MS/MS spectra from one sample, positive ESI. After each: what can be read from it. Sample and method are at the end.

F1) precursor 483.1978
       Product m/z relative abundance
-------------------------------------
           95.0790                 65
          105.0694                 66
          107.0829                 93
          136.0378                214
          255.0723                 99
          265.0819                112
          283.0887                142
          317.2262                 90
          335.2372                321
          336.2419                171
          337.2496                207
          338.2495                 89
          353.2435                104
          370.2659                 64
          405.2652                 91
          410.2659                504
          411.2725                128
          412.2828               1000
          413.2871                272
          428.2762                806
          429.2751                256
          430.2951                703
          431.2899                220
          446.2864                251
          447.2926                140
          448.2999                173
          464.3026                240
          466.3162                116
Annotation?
No annotation. RT = 856 s

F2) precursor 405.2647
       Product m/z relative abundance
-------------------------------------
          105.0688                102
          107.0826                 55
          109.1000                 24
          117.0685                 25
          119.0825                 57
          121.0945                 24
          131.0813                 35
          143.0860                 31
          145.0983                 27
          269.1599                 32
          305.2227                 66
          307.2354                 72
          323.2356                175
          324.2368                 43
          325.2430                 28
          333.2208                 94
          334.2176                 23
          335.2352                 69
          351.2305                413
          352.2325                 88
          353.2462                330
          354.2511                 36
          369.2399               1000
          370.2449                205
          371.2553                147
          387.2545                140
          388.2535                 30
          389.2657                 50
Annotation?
Composition C24H37O5+; not identified further. Likely class: Steroids and steroid derivatives. RT = 916 s

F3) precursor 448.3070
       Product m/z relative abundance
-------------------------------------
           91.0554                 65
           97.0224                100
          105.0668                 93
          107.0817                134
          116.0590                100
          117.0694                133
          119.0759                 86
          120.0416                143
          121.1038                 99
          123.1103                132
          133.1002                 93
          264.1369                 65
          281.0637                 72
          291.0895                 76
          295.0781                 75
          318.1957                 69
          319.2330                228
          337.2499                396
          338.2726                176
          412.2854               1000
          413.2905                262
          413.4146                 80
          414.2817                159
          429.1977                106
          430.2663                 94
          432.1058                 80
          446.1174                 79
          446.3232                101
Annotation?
Composition C26H42NO5+; not identified further. Likely class: Steroids and steroid derivatives. RT = 862 s.
Structure candidates for C26H43NO6 [M+H-H2O]+, most likely first: CC(CCC(=O)NCC(=O)O)C1CCC2C3CC(O)C4CC(O)CCC4(C)C3CC(O)C12C, p=30%; not listed, p=70%

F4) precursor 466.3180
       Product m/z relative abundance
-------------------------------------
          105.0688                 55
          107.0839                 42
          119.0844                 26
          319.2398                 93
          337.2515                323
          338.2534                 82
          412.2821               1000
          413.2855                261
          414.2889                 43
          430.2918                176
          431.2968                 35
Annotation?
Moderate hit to glycocholic acid, C(CC(=O)NCC(=O)O)C(C)C1CCC2C3C(O)CC4CC(O)CCC4(C)C3CC(O)C12C; C26H43NO6 as [M+H]+. The formula is firmer than the structure. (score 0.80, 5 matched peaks). RT = 860 s

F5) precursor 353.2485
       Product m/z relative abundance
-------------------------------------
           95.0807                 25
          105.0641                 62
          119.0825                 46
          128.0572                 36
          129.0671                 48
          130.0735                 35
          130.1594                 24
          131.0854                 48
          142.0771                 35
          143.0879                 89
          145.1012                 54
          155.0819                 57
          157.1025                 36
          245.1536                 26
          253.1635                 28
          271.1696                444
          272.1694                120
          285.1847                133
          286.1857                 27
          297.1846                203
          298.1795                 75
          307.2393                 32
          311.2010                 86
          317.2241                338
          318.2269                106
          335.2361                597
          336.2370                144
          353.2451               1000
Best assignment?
Composition C24H33O2+; not identified further. RT = 901 s

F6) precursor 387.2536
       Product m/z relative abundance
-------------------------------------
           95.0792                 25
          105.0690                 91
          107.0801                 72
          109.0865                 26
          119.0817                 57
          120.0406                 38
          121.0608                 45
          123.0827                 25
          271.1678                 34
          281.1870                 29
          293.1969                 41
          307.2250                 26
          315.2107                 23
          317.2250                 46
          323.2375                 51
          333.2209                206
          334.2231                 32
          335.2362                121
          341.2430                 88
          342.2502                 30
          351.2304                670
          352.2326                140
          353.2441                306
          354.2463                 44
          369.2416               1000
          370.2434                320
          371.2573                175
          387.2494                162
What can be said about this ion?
Main product ions: 369.2416 C24H33O3+, 351.2304 C24H31O2+. Composition C24H35O4+; not identified further. Likely class: Steroids and steroid derivatives. RT = 915 s.
Structure candidates for C24H34O4 [M+H]+, most likely first: 3,12-Dioxo-5beta-chol-14-en-24-oic Acid, CC(CCC(=O)O)C1CC=C2C3CCC4CC(=O)CCC4(C)C3CC(=O)C21C, p=12%; not listed, p=88%

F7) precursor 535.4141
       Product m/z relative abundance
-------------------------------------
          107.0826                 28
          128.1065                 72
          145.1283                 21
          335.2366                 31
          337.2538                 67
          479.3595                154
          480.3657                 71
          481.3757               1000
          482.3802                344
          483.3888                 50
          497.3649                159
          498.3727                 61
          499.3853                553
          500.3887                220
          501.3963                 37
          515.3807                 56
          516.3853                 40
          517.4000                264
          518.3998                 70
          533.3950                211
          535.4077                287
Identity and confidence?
Ion C31H55N2O5+, likely [M+H]+ of C31H54N2O5; structure open. RT = 887 s.
Structure candidates for C31H54N2O5 [M+H]+, most likely first: N-acetyl-cadaverine-CA, CC(=O)NCCCCCNC(=O)CCC(C)C1CCC2C3C(O)CC4CC(O)CCC4(C)C3CC(O)C12C (in silico), p=10%; CC(=O)NCCCCCNC(=O)CCC(C)C1CCC2C3C(O)C(O)C4CC(O)CCC4(C)C3CCC12C (in silico), p=4%; not listed, p=86%

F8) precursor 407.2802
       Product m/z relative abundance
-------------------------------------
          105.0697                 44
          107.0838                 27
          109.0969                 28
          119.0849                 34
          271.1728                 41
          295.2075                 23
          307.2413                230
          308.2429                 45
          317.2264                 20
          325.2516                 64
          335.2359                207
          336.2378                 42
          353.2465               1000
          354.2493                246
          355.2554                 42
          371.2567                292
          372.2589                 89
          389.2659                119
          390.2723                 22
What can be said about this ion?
Composition C24H39O5+; not identified further. RT = 905 s

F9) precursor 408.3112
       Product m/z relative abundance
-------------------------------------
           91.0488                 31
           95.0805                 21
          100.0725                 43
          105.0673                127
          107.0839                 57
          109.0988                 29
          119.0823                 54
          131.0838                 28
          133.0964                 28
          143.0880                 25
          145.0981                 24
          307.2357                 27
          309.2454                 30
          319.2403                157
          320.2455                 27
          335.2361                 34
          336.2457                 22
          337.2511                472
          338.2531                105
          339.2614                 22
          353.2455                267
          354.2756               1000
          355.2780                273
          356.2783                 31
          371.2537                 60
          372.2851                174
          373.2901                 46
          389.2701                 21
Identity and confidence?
Ion C24H42NO4+, likely [M+H]+ of C24H41NO4; structure open. RT = 867 s.
Structure candidates for C24H41NO4 [M+H]+, most likely first: CC(CCC(N)=O)C1CCC2C3C(O)CC4CC(O)CCC4(C)C3CC(O)C12C, p=20%; CC(CCC(N)=O)C1CCC2C3C(O)C(O)C4CC(O)CCC4(C)C3CCC12C (in silico), p=3%; not listed, p=77%

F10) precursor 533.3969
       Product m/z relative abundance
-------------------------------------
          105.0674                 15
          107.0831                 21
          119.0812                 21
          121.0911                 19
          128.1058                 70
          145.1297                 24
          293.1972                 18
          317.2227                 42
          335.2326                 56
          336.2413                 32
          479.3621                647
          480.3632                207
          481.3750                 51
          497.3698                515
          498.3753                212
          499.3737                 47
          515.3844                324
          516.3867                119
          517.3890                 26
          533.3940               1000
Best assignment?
Assigned ions: 515.3844 C31H51N2O4+, 497.3698 C31H49N2O3+, 479.3621 C31H47N2O2+, 128.1058 C7H14NO+. Ion C31H53N2O5+, likely [M+H]+ of C31H52N2O5; structure open. RT = 882 s.
Structure candidates for C31H52N2O5 [M+H]+, most likely first: CC(=O)NCCCCCNC(=O)CCC(C)C1CCC2C3C(=O)CC4CC(O)CCC4(C)C3CC(O)C12C (in silico), p=19%; not listed, p=81%

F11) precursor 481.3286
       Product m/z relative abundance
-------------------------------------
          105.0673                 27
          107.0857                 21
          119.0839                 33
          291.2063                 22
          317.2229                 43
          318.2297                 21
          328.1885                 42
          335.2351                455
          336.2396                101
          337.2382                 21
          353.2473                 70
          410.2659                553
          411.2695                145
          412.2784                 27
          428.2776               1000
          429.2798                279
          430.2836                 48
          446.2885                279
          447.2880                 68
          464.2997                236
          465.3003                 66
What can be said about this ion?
Main product ions: 464.2997 C26H42NO6+, 447.2880 C25H39N2O5+, 446.2885 C26H40NO5+, 428.2776 C26H38NO4+, 410.2659 C26H36NO3+, 353.2473 C24H33O2+. Ion C26H45N2O6+, likely [M+NH4]+ of C26H41NO6; structure open. RT = 849 s.
Structure candidates for C26H41NO6 [M+NH4]+, most likely first: 7-oxo-glycodeoxycholate, CC(CCC(=O)NCC(=O)O)C1CCC2C3C(=O)CC4CC(O)CCC4(C)C3CC(O)C12C, p=24%; not listed, p=76%

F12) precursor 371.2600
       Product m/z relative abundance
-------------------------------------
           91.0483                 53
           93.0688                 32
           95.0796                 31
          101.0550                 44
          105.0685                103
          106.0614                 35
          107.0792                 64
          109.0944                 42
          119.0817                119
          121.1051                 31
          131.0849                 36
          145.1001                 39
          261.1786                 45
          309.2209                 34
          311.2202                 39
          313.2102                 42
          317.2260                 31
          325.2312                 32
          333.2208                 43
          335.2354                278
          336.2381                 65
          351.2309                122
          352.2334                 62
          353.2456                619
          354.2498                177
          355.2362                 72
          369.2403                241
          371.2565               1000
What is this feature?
Fragment formulas: 353.2456 C24H33O2+, 335.2354 C24H31O+, 309.2209 C22H29O+, 145.1001 C11H13+, 131.0849 C10H11+, 105.0685 C8H9+. Composition C24H35O3+; not identified further. RT = 912 s

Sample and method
Sample origin: Streptomyces
Acquired on: micrOTOF-Q II
Material: bacterial culture extract
Insecticidal activity class: A
Extract: ethyl acetate
Method: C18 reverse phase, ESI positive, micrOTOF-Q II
Medium: A1 liquid medium
Study: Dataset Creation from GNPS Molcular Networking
Tags: Marine, Bacteria
MassIVE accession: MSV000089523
